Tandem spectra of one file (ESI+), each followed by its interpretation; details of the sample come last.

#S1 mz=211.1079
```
211.108 ... 1.00 [precursor]
149.060 ... 0.16 [C9H9O2+ loss of CH6N2O]
165.102 ... 0.10 [C9H13N2O+ loss of CH2O2]
105.034 ... 0.09 [C7H5O+ loss of C3H10N2O2]
70.065 ... 0.07 [C4H8N+ loss of C6H7NO3]
193.097 ... 0.04 [C10H13N2O2+ loss of H2O]
193.134 ... 0.03
167.118 ... 0.03 [C9H15N2O+ loss of CO2]
139.087 ... 0.03 [C7H11N2O+ loss of C3H4O2]
100.076 ... 0.02 [C5H10NO+ loss of C5H5NO2]
183.113 ... 0.02 [C9H15N2O2+ loss of CO]
94.029 ... 0.02 [C5H4NO+ loss of C5H11NO2]
169.097 ... 0.02 [C8H13N2O2+ loss of C2H2O]
181.133 ... 0.02
53.026 ... 0.01
113.071 ... 0.01 [C5H9N2O+ loss of C5H6O2]
163.089 ... 0.01
89.909 ... 0.01
```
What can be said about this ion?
Likely formula C10H14N2O3 ([M+H]+, ion C10H15N2O3+). RT = 1.4 min.
Structure candidates for C10H14N2O3 [M+H]+, most likely first: 0.04 Cyclic-Pro-hyp, O=C1C2CC(O)CN2C(=O)C2CCCN12 | 0.04 3-methyl-2-(1H-pyrrole-2-carbonylamino)butanoic acid, CC(C)C(NC(=O)c1ccc[nH]1)C(=O)O | 0.03 Pelopurin A, O=C1C2CCCN2C(=O)C2(O)CCCN12 | 0.89 none of these

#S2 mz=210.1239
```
149.060 ... 1.00 [C9H9O2+ loss of CH7N3]
165.103 ... 0.99 [C9H13N2O+ loss of CH3NO]
70.066 ... 0.82 [C4H8N+ loss of C6H8N2O2]
193.098 ... 0.69 [C10H13N2O2+ loss of NH3]
94.029 ... 0.51 [C5H4NO+ loss of C5H12N2O]
167.118 ... 0.51 [C9H15N2O+ loss of HNCO]
105.034 ... 0.46 [C7H5O+ loss of C3H11N3O]
113.071 ... 0.45 [C5H9N2O+ loss of C5H7NO]
117.102 ... 0.37 [C5H13N2O+ loss of C5H3NO]
191.082 ... 0.34
100.076 ... 0.33 [C5H10NO+ loss of C5H6N2O]
193.134 ... 0.33
139.087 ... 0.22 [C7H11N2O+ loss of C3H5NO]
164.108 ... 0.21
210.126 ... 0.20 [precursor]
192.138 ... 0.19
110.097 ... 0.18 [C7H12N+ loss of C3H4N2O2]
150.092 ... 0.17 [C9H12NO+ loss of CH4N2O]
```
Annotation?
Composition C10H16N3O2+; not identified further. RT = 1.4 min

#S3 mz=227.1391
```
227.139 ... 1.00 [precursor]
86.060 ... 0.47 [C4H8NO+ loss of C7H11NO2]
70.065 ... 0.31 [C4H8N+ loss of C7H11NO3]
127.087 ... 0.31 [C6H11N2O+ loss of C5H8O2]
72.081 ... 0.16 [C4H10N+ loss of C7H9NO3]
169.134 ... 0.14 [C9H17N2O+ loss of C2H2O2]
182.118 ... 0.11 [C10H16NO2+ loss of CH3NO]
86.097 ... 0.11 [C5H12N+ loss of C6H7NO3]
209.129 ... 0.10 [C11H17N2O2+ loss of H2O]
124.076 ... 0.10 [C7H10NO+ loss of C4H9NO2]
155.082 ... 0.08 [C7H11N2O2+ loss of C4H8O]
100.112 ... 0.07 [C6H14N+ loss of C5H5NO3]
97.065 ... 0.07 [C6H9O+ loss of C5H10N2O2]
199.145 ... 0.06 [C10H19N2O2+ loss of CO]
136.112 ... 0.05 [C9H14N+ loss of C2H5NO3]
74.097 ... 0.05 [C4H12N+ loss of C7H7NO3]
149.060 ... 0.04 [C9H9O2+ loss of C2H10N2O]
84.080 ... 0.04 [C5H10N+ loss of C6H9NO3]
```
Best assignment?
Likely formula C11H18N2O3 ([M+H]+, ion C11H19N2O3+). RT = 1.4 min

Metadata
Organism: Homo sapiens
Mass spectrometer: Q Exactive
Study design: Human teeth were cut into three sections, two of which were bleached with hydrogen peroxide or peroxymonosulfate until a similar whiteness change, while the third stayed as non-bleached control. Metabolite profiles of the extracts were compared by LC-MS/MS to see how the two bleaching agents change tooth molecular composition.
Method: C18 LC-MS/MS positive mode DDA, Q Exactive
Treatment: hydrogen peroxide bleaching
Material: tooth crown (enamel and dentin)
Dataset: phase 3 300 human teeth samples
Repository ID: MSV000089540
